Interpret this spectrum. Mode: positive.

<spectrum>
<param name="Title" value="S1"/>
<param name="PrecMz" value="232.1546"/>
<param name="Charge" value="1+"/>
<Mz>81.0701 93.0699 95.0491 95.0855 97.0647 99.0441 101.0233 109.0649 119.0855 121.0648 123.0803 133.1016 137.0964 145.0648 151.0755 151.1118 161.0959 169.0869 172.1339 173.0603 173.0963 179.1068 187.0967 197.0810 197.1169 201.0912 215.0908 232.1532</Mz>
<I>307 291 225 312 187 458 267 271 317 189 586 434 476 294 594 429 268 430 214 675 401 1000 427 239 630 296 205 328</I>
<ann>"C6H9+" "C7H9+" "C6H7O+" "C7H11+" "C6H9O+" "C5H7O2+" "C4H5O3+" "C7H9O+" "C9H11+" "C8H9O+" "C8H11O+" "C10H13+ (CH9NO4 lost)" "C9H13O+ (C2H9NO3 lost)" "" "C9H11O2+ (C2H11NO2 lost)" "C10H15O+ (CH7NO3 lost)" "C11H13O+ (H9NO3 lost)" "C9H13O3+ (C2H9NO lost)" "C9H18NO2+ (C2H4O2 lost)" "" "" "C11H15O2+ (2 H2O + NH3 lost)" "C9H15O4+ (C2H7N lost)" "" "C11H17O3+ (H2O + NH3 lost)" "" "" "C11H22NO4+ precursor"</ann>
</spectrum>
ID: The ion is C11H22NO4+. (p = 1.00). Observed at 1.7 min.

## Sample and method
Species: Homo sapiens
Acquired on: Q Exactive
Method: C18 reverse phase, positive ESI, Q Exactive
Time: day 2
Extract: ethanol-water (9:1)
Material: arm skin swab
